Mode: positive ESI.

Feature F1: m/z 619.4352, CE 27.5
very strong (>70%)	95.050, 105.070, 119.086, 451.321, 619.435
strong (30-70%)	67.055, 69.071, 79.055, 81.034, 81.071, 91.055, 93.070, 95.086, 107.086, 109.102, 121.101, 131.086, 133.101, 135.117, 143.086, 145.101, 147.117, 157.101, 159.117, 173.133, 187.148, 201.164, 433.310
Composition C40H59O5+; not identified further.
Assigned peaks: 619.435 C40H59O5+ precursor | 451.321 C30H43O3+ | 433.310 C30H41O2+ | 201.164 C15H21+ | 187.148 C14H19+ | 173.133 C13H17+ | 159.117 C12H15+ | 157.101 C12H13+ | 147.117 C11H15+ | 145.101 C11H13+ | 143.086 C11H11+ | 135.117 C10H15+ | 133.101 C10H13+ | 131.086 C10H11+ | 121.101 C9H13+ | 119.086 C9H11+ | 109.102 C8H13+ | 107.086 C8H11+ | 105.070 C8H9+ | 95.086 C7H11+ | 95.050 C6H7O+ | 93.070 C7H9+ | 91.055 C7H7+ | 81.071 C6H9+ | 81.034 C5H5O+ | 79.055 C6H7+ | 69.071 C5H9+ | 67.055 C5H7+

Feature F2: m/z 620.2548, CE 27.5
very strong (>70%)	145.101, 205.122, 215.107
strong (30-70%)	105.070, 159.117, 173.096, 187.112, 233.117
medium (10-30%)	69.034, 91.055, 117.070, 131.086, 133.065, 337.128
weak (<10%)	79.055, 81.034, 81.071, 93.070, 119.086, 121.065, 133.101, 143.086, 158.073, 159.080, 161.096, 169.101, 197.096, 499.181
Composition C27H42NO15+; not identified further.
Assigned peaks: 499.181 C23H31O12+ | 337.128 C17H21O7+ | 233.117 C14H17O3+ | 215.107 C14H15O2+ | 205.122 C13H17O2+ | 197.096 C14H13O+ | 187.112 C13H15O+ | 173.096 C12H13O+ | 169.101 C13H13+ | 161.096 C11H13O+ | 159.117 C12H15+ | 159.080 C11H11O+ | 145.101 C11H13+ | 143.086 C11H11+ | 133.101 C10H13+ | 133.065 C9H9O+ | 131.086 C10H11+ | 121.065 C8H9O+ | 119.086 C9H11+ | 117.070 C9H9+ | 105.070 C8H9+ | 93.070 C7H9+ | 91.055 C7H7+ | 81.071 C6H9+ | 81.034 C5H5O+ | 79.055 C6H7+ | 69.034 C4H5O+

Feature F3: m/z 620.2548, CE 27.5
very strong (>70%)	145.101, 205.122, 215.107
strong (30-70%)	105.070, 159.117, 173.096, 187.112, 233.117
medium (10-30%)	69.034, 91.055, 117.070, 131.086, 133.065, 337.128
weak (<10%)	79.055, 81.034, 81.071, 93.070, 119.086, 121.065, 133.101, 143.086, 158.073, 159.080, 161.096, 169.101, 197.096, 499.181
Composition C27H42NO15+; not identified further.
Assigned peaks: 499.181 C23H31O12+ | 337.128 C17H21O7+ | 233.117 C14H17O3+ | 215.107 C14H15O2+ | 205.122 C13H17O2+ | 197.096 C14H13O+ | 187.112 C13H15O+ | 173.096 C12H13O+ | 169.101 C13H13+ | 161.096 C11H13O+ | 159.117 C12H15+ | 159.080 C11H11O+ | 145.101 C11H13+ | 143.086 C11H11+ | 133.101 C10H13+ | 133.065 C9H9O+ | 131.086 C10H11+ | 121.065 C8H9O+ | 119.086 C9H11+ | 117.070 C9H9+ | 105.070 C8H9+ | 93.070 C7H9+ | 91.055 C7H7+ | 81.071 C6H9+ | 81.034 C5H5O+ | 79.055 C6H7+ | 69.034 C4H5O+

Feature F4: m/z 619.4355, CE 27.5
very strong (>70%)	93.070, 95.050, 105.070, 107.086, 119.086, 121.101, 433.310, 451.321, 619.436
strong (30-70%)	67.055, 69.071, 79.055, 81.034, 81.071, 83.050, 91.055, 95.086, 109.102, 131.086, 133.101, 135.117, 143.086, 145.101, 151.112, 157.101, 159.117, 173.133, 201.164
Composition C40H59O5+; not identified further.
Assigned peaks: 619.436 C40H59O5+ precursor | 451.321 C30H43O3+ | 433.310 C30H41O2+ | 201.164 C15H21+ | 173.133 C13H17+ | 159.117 C12H15+ | 157.101 C12H13+ | 151.112 C10H15O+ | 145.101 C11H13+ | 143.086 C11H11+ | 135.117 C10H15+ | 133.101 C10H13+ | 131.086 C10H11+ | 121.101 C9H13+ | 119.086 C9H11+ | 109.102 C8H13+ | 107.086 C8H11+ | 105.070 C8H9+ | 95.086 C7H11+ | 95.050 C6H7O+ | 93.070 C7H9+ | 91.055 C7H7+ | 83.050 C5H7O+ | 81.071 C6H9+ | 81.034 C5H5O+ | 79.055 C6H7+ | 69.071 C5H9+ | 67.055 C5H7+

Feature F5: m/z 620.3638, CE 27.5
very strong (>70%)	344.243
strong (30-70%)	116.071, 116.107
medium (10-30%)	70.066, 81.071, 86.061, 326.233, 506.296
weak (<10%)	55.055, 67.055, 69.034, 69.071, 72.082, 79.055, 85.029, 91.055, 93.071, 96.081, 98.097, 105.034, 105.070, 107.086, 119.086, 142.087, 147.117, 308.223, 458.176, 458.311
Composition C30H54NO12+; not identified further.
Assigned peaks: 506.296 C24H44NO10+ | 458.311 C24H44NO7+ | 344.243 C18H34NO5+ | 326.233 C18H32NO4+ | 308.223 C18H30NO3+ | 147.117 C11H15+ | 142.087 C7H12NO2+ | 119.086 C9H11+ | 116.107 C6H14NO+ | 116.071 C5H10NO2+ | 107.086 C8H11+ | 105.070 C8H9+ | 105.034 C7H5O+ | 98.097 C6H12N+ | 96.081 C6H10N+ | 93.071 C7H9+ | 91.055 C7H7+ | 86.061 C4H8NO+ | 85.029 C4H5O2+ | 81.071 C6H9+ | 79.055 C6H7+ | 72.082 C4H10N+ | 70.066 C4H8N+ | 69.071 C5H9+ | 69.034 C4H5O+ | 67.055 C5H7+ | 55.055 C4H7+

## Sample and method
Source given for the study: Citrus trifoliata
Acquired on: Q Exactive
Dataset: Reference metabolome of Citrus trifoliata, several tissues, redundant spectra removed
